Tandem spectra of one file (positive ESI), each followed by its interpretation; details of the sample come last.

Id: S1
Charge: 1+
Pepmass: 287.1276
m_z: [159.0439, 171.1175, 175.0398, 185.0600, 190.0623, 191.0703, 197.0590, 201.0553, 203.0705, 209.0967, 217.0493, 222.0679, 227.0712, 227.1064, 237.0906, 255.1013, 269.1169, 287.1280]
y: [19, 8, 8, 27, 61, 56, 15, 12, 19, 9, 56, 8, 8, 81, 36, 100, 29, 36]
ann: ["C10H7O2+ (C7H12O2 lost)", "C13H15+ (C4H4O4 lost)", "C10H7O3+ (C7H12O lost)", "C12H9O2+ (C5H10O2 lost)", "C11H10O3+•", "C11H11O3+ (C6H8O lost)", null, "C12H9O3+ (C5H10O lost)", "C12H11O3+ (C5H8O lost)", "C15H13O+ (C2H6O3 lost)", "C12H9O4+ (C5H10 lost)", null, "C14H11O3+ (C3H8O lost)", "C15H15O2+ (C2H4O2 lost)", "C16H13O2+ (CH6O2 lost)", "C16H15O3+ (CH4O lost)", "C17H17O3+ (H2O lost)", "C17H19O4+ precursor"]
-> Ion formula C17H19O4+; adduct and structure open. Retention 4.7 min.

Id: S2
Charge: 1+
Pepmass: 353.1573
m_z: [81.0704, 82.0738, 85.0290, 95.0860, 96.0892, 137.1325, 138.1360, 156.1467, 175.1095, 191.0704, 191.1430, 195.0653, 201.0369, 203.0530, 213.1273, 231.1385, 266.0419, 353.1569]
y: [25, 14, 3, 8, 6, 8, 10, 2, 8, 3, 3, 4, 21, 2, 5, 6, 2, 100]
ann: ["C6H9+", null, "C4H5O2+", "C7H11+", null, "C10H17+", null, null, "C10H16NaO+ (C6H10O6 lost)", "C11H11O3+ (C5H15NaO4 lost)", "C13H19O+ (C3H7NaO6 lost)", "C10H11O4+ (C6H15NaO3 lost)", "C6H10NaO6+ (C10H16O lost)", "C6H12NaO6+ (C10H14O lost)", "C15H17O+ (CH9NaO6 lost)", "C15H19O2+ (CH7NaO5 lost)", null, "C16H26NaO7+ precursor"]
-> Ion C16H26NaO7+, likely [M+Na]+ of C16H26O7; structure open. Retention 3.4 min.

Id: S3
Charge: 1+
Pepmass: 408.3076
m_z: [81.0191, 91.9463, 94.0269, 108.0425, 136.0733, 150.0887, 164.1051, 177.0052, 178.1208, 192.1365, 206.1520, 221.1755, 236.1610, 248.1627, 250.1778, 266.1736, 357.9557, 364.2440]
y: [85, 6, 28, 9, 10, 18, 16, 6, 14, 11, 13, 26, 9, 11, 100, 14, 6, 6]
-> Unassigned. Retention 9.5 min.

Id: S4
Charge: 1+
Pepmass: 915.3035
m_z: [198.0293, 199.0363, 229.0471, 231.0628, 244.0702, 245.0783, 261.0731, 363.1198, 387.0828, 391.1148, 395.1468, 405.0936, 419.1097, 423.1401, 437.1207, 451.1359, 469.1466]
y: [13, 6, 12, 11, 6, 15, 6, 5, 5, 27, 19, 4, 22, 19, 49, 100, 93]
ann: ["C10H7NaO3+•", "C10H8NaO3+", "C11H10NaO4+", "C11H12NaO4+", null, "C12H14NaO4+", "C12H14NaO5+", "C20H20NaO5+", null, "C21H20NaO6+", "C21H24NaO6+", null, "C22H20NaO7+", null, "C22H22NaO8+", "C23H24NaO8+", "C23H26NaO9+"]
-> Ion formula C46H52NaO18+; adduct and structure open. Retention 4.7 min.

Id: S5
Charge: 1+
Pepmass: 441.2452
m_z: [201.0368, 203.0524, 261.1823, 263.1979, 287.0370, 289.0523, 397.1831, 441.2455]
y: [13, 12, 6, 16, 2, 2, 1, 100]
ann: ["C6H10NaO6+", "C6H12NaO6+", "C15H26NaO2+ (C6H12O6 lost)", "C15H28NaO2+ (C6H10O6 lost)", null, null, "C18H30NaO8+ (C3H8 lost)", "C21H38NaO8+ precursor"]
-> Ion C21H38NaO8+, likely [M+Na]+ of C21H38O8; structure open. Retention 3.6 min.

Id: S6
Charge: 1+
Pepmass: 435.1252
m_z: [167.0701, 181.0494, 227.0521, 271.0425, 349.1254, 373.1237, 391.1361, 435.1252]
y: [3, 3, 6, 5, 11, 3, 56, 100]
ann: ["C9H11O3+", "C9H9O4+", "C8H12NaO6+", "C9H12NaO8+ (C10H12O2 lost)", "C16H22NaO7+ (C3H2O3 lost)", null, "C18H24NaO8+ (CO2 lost)", "C19H24NaO10+ precursor"]
-> Ion C19H24NaO10+, likely [M+Na]+ of C19H24O10; structure open. Retention 3.9 min.
Possible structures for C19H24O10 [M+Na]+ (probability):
- C=CCc1ccc(OC2OC(COC(=O)CC(=O)O)C(O)C(O)C2O)c(OC)c1, p=0.45
- none of these, p=0.55

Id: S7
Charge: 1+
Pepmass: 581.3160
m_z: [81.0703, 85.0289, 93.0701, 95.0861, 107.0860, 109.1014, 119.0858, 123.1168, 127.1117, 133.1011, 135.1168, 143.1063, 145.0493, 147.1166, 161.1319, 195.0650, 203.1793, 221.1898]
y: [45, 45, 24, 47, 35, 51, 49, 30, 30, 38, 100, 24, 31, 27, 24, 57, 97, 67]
ann: ["C6H9+", "C4H5O2+", "C7H9+", "C7H11+", "C8H11+", "C8H13+", "C9H11+", "C9H15+", "C8H15O+", "C10H13+", "C10H15+", "C8H15O2+", "C6H9O4+", "C11H15+", "C12H17+", "C10H11O4+", "C15H23+", "C15H25O+"]
-> Ion C27H49O13+, likely [M+H]+ of C27H48O13; structure open. Retention 3.5 min.

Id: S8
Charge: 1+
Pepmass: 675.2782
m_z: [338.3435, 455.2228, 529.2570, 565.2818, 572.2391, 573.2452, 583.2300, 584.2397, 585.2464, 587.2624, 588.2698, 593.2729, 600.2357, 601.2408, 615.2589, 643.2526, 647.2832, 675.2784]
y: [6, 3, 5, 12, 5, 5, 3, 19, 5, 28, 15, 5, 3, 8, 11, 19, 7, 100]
ann: [null, null, null, "C34H37N4O4+ (C3H3NaO3 lost)", null, "C30H36N3NaO7+•", "C31H34N3NaO7+•", "C33H34N3O7+ (C4H6NNa lost)", "C34H34N4NaO4+ (C3H6O3 lost)", "C34H36N4NaO4+ (C3H4O3 lost)", null, "C33H38N4NaO5+ (C4H2O2 lost)", "C36H35NNaO6+ (CH5N3O lost)", null, "C35H36N4NaO5+ (C2H4O2 lost)", "C36H36N4NaO6+ (CH4O lost)", "C36H40N4NaO6+ (CO lost)", "C37H40N4NaO7+ precursor"]
-> Ion C37H40N4NaO7+, likely [M+Na]+ of C37H40N4O7; structure open. Retention 10.6 min.
Possible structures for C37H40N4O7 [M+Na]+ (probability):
- C=Cc1c(C)c2cc3nc(c4c5nc(cc6[nH]c(cc1[nH]2)c(C)c6CC)C(C)=C5C(=O)OC4(OC)C(=O)OC)C(CCC(=O)OC)C3C, p=0.16
- C=Cc1c(C)c2cc3nc(c(C(=O)C(=O)OC)c4nc(cc5[nH]c(cc1[nH]2)c(C)c5CC)C(C)=C4C(=O)OC)C(CCC(=O)OC)C3C (in silico), p=0.04
- none of these, p=0.80

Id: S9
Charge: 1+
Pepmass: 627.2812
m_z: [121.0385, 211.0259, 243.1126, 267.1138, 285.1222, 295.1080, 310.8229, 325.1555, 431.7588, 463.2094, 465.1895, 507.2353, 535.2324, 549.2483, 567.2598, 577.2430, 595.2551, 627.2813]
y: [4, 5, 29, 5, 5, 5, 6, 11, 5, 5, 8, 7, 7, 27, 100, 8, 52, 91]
ann: [null, null, "C14H15N2O2+", "C16H15N2O2+", null, "C17H15N2O3+", null, "C19H21N2O3+", null, null, null, null, null, "C30H35N3O7+•", "C33H35N4O5+ (C2H4O2 lost)", null, "C34H35N4O6+ (CH4O lost)", "C35H39N4O7+ precursor"]
-> Ion C35H39N4O7+, likely [M+H]+ of C35H38N4O7; structure open. Retention 6.1 min.
Possible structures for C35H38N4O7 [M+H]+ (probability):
- C=CC1=C(C)C(=CC2=NC(=C3c4[nH]c(Cc5[nH]c(C=O)c(C)c5CC)c(C)c4C(=O)C3C(=O)OC)C(CCC(=O)O)C2C)NC1=O, p=0.15
- CCC1c2cc3[nH]c4c(c3C)C(=O)C(O)(C(=O)OC)c4c3nc(cc4[nH]c(cc(n2)C1C)c(C(C)=O)c4C)C(C)C3CCC(=O)O, p=0.03
- none of these, p=0.82

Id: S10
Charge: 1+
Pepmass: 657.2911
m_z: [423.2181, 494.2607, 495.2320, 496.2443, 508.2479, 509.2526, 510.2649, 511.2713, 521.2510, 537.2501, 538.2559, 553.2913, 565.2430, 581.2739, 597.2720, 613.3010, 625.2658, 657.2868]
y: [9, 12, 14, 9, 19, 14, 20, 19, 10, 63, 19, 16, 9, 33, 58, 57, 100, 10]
ann: [null, "C35H32N3+ (CH9NO8 lost)", "C34H29N3O+•", "C27H34N3O6+ (C9H7NO2 lost)", null, null, "C33H36NO4+ (C3H5N3O4 lost)", null, null, null, null, null, null, null, "C34H37N4O6+ (C2H4O2 lost)", null, "C35H37N4O7+ (CH4O lost)", "C36H41N4O8+ precursor"]
-> Ion C36H41N4O8+, likely [M+H]+ of C36H40N4O8; structure open. Likely class: Tetrapyrroles and derivatives. Retention 9.6 min.

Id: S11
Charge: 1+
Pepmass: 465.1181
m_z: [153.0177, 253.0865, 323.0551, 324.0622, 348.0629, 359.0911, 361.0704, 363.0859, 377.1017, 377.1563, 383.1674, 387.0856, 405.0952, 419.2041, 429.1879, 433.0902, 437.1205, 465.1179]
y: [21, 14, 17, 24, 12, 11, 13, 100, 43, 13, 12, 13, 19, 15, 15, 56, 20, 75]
ann: ["C7H5O4+", "C16H13O3+", "C18H11O6+ (C7H10O3 lost)", null, "C20H12O6+•", "C22H15O5+ (C3H6O4 lost)", "C21H13O6+ (C4H8O3 lost)", "C21H15O6+ (C4H6O3 lost)", "C22H17O6+ (C3H4O3 lost)", null, null, null, null, null, null, null, null, "C25H21O9+ precursor"]
-> Ion formula C25H21O9+; adduct and structure open. Retention 4.7 min.

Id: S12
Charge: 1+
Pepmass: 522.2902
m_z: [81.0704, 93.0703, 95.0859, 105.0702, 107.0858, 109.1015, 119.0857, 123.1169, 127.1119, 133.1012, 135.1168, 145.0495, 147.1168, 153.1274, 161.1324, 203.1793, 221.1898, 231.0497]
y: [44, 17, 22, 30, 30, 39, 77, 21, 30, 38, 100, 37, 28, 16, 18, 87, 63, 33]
ann: ["C6H9+", "C7H9+", "C7H11+", "C8H9+", "C8H11+", "C8H13+", "C9H11+", "C9H15+", "C8H15O+", "C10H13+", "C10H15+", "C6H9O4+", "C11H15+", "C10H17O+", "C12H17+", "C15H23+", "C15H25O+", "C9H11O7+"]
-> Ion C24H44NO11+, likely [M+NH4]+ of C24H40O11; structure open. Retention 3.8 min.

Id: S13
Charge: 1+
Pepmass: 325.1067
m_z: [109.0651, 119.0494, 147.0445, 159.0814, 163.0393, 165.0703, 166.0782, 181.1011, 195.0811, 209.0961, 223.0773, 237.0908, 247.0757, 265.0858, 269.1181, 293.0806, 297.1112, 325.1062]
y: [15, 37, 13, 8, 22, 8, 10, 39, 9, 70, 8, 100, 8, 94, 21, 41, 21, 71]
ann: ["C7H9O+", "C8H7O+", "C9H7O2+ (C10H10O3 lost)", "C11H11O+ (C8H6O4 lost)", "C9H7O3+ (C10H10O2 lost)", "C13H9+ (C6H8O5 lost)", null, "C14H13+ (C5H4O5 lost)", "C14H11O+ (C5H6O4 lost)", "C15H13O+ (C4H4O4 lost)", null, "C16H13O2+ (C3H4O3 lost)", "C17H11O2+ (C2H6O3 lost)", "C17H13O3+ (C2H4O2 lost)", "C17H17O3+ (C2O2 lost)", "C18H13O4+ (CH4O lost)", null, "C19H17O5+ precursor"]
-> Ion formula C19H17O5+; adduct and structure open. Retention 4.6 min.

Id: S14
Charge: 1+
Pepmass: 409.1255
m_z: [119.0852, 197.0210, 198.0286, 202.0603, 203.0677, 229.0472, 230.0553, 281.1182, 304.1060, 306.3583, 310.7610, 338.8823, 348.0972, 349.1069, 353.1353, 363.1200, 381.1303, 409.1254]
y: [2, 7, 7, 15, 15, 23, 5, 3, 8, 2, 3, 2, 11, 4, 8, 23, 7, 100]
ann: ["C9H11+", "C10H6NaO3+", "C10H7NaO3+•", "C10H11NaO3+•", "C10H12NaO3+", "C11H10NaO4+ (C10H12O3 lost)", "C11H11NaO4+•", "C18H17O3+ (C3H5NaO4 lost)", null, null, null, null, "C19H17NaO5+•", "C21H17O5+ (H5NaO2 lost)", null, "C20H20NaO5+ (CH2O2 lost)", "C20H22NaO6+ (CO lost)", "C21H22NaO7+ precursor"]
-> Ion C21H22NaO7+, likely [M+Na]+ of C21H22O7; structure open. Retention 5.3 min.

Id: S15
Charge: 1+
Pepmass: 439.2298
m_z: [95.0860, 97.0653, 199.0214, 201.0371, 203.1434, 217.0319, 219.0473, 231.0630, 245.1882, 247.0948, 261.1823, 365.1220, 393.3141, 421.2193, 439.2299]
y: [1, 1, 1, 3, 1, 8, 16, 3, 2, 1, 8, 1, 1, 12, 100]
ann: ["C7H11+", "C6H9O+", "C6H8NaO6+", "C6H10NaO6+", "C14H19O+", "C6H10NaO7+", "C6H12NaO7+", null, "C15H26NaO+ (C6H10O7 lost)", "C12H16NaO4+ (C9H20O4 lost)", "C15H26NaO2+ (C6H10O6 lost)", null, null, "C21H34NaO7+ (H2O lost)", "C21H36NaO8+ precursor"]
-> Ion C21H36NaO8+, likely [M+Na]+ of C21H36O8; structure open. Retention 4.0 min.

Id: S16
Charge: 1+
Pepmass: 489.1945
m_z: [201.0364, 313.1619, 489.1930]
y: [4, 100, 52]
ann: ["C6H10NaO6+", "C14H26NaO6+ (C6H8O6 lost)", "C20H34NaO12+ precursor"]
-> Ion C20H34NaO12+, likely [M+Na]+ of C20H34O12; structure open. Another ion of the same compound would help confirm this. Retention 3.6 min.

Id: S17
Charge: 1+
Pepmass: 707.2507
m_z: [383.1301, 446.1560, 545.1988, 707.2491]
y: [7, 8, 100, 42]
ann: [null, null, "C26H34NaO11+ (C6H10O5 lost)", "C32H44NaO16+ precursor"]
-> Ion C32H44NaO16+, likely [M+Na]+ of C32H44O16; structure open. Retention 3.7 min.

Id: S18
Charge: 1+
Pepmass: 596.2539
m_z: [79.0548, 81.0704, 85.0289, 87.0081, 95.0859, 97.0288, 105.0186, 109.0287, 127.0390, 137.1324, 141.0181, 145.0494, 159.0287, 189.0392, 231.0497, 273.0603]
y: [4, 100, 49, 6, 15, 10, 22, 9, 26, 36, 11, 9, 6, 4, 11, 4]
ann: ["C6H7+", "C6H9+", "C4H5O2+", "C3H3O3+", "C7H11+", "C5H5O2+", "C3H5O4+", "C6H5O2+", "C6H7O3+", "C10H17+", "C6H5O4+", "C6H9O4+", "C6H7O5+", "C7H9O6+", "C9H11O7+", "C11H13O8+"]
-> Ion C25H42NO15+, likely [M+NH4]+ of C25H38O15; structure open. Retention 3.9 min.

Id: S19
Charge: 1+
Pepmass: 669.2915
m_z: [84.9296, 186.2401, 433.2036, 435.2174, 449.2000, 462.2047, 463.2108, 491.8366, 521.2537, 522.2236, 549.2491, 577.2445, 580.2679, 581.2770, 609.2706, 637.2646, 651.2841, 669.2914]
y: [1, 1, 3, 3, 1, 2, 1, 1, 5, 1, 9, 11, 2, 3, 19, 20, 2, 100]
ann: [null, null, "C28H25N4O+", null, null, null, null, null, "C31H37O7+ (C6H4N4O lost)", "C28H32N3O7+ (C9H9NO lost)", null, "C34H33N4O5+ (C3H8O3 lost)", "C31H38N3O8+ (C6H3N lost)", "C34H37N4O5+ (C3H4O3 lost)", "C35H37N4O6+ (C2H4O2 lost)", "C36H37N4O7+ (CH4O lost)", "C37H39N4O7+ (H2O lost)", "C37H41N4O8+ precursor"]
-> Ion C37H41N4O8+, likely [M+H]+ of C37H40N4O8; structure open. Likely class: Tetrapyrroles and derivatives. Retention 8.0 min.
Possible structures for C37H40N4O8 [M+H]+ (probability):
- CCC1=C(C)C2=Cc3[nH]c(c(C)c3C(C)=O)C=C3N=C(C(=C(O)C(=O)OC)C4=NC(=CC1=N2)C(C)=C4C(=O)OC)C(CCC(=O)OC)C3C, p=0.30
- none of these, p=0.70

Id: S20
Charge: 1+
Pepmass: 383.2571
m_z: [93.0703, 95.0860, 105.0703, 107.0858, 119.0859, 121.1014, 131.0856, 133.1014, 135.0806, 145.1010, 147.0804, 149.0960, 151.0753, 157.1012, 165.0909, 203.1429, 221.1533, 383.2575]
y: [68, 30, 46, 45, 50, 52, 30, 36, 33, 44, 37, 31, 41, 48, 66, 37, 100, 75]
ann: ["C7H9+", "C7H11+", "C8H9+", "C8H11+", "C9H11+", "C9H13+", "C10H11+", "C10H13+", "C9H11O+", "C11H13+", "C10H11O+", "C10H13O+", "C9H11O2+", "C12H13+", "C10H13O2+", "C14H19O+ (C11H16O2 lost)", "C14H21O2+ (C11H14O lost)", "C25H35O3+ precursor"]
-> Ion formula C25H35O3+; adduct and structure open. Retention 6.8 min.

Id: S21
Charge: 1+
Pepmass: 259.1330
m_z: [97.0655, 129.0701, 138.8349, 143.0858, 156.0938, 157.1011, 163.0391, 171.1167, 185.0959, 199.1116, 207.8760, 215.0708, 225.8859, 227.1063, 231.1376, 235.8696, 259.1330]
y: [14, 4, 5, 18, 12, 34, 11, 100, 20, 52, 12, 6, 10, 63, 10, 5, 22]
ann: ["C6H9O+ (C10H10O2 lost)", "C10H9+ (C6H10O3 lost)", null, "C11H11+ (C5H8O3 lost)", "C12H12+•", "C12H13+ (C4H6O3 lost)", "C9H7O3+ (C7H12 lost)", "C13H15+ (C3H4O3 lost)", "C13H13O+ (C3H6O2 lost)", "C14H15O+ (C2H4O2 lost)", null, "C13H11O3+ (C3H8 lost)", null, "C15H15O2+ (CH4O lost)", "C15H19O2+ (CO lost)", null, "C16H19O3+ precursor"]
-> Ion formula C16H19O3+; adduct and structure open. Retention 4.9 min.

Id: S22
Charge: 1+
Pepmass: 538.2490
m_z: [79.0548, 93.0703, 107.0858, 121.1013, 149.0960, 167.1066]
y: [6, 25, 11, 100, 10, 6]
ann: ["C6H7+", "C7H9+", "C8H11+", "C9H13+", "C10H13O+", "C10H15O2+"]
-> Ion C23H40NO13+, likely [M+NH4]+ of C23H36O13; structure open. Retention 3.6 min.

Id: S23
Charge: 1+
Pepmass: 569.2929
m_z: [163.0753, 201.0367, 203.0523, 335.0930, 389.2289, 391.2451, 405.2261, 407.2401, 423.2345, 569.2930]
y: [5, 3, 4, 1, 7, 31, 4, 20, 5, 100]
ann: ["C10H11O2+", "C6H10NaO6+", "C6H12NaO6+", null, null, "C21H36NaO5+ (C6H10O6 lost)", "C21H34NaO6+ (C6H12O5 lost)", "C21H36NaO6+ (C6H10O5 lost)", null, "C27H46NaO11+ precursor"]
-> Ion C27H46NaO11+, likely [M+Na]+ of C27H46O11; structure open. Retention 4.0 min.

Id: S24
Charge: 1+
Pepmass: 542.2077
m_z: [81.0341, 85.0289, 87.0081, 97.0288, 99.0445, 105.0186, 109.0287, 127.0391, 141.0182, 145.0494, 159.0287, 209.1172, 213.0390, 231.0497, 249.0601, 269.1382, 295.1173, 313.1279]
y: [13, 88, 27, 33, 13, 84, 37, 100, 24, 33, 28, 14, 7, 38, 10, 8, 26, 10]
ann: ["C5H5O+", "C4H5O2+", "C3H3O3+", "C5H5O2+", "C5H7O2+", "C3H5O4+", "C6H5O2+", "C6H7O3+", "C6H5O4+", "C6H9O4+", "C6H7O5+", "C12H17O3+", "C9H9O6+", "C9H11O7+", "C9H13O8+", "C14H21O5+", "C15H19O6+", "C15H21O7+"]
-> Ion C21H36NO15+, likely [M+NH4]+ of C21H32O15; structure open. Retention 3.7 min.

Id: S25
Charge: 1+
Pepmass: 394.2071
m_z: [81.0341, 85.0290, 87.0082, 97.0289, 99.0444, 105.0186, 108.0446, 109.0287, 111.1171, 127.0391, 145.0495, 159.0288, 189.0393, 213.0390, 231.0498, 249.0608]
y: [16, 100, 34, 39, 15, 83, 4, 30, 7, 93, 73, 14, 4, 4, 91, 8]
ann: ["C5H5O+", "C4H5O2+", "C3H3O3+", "C5H5O2+", "C5H7O2+", "C3H5O4+", null, "C6H5O2+", "C8H15+", "C6H7O3+", "C6H9O4+", "C6H7O5+", "C7H9O6+", "C9H9O6+ (C8H23NO3 lost)", null, "C9H13O8+ (C8H19NO lost)"]
-> Ion C17H32NO9+, likely [M+NH4]+ of C17H28O9; structure open. Retention 4.1 min.

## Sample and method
Species: Stachytarpheta cayennensis
Mass spectrometer: Q Exactive
Preparation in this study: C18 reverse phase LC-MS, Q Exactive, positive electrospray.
Extract: methanol-water (4:1)
Latitude and longitude as deposited: 21.62 N, 158.02 W
Method: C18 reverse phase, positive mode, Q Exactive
Material: plant
Study: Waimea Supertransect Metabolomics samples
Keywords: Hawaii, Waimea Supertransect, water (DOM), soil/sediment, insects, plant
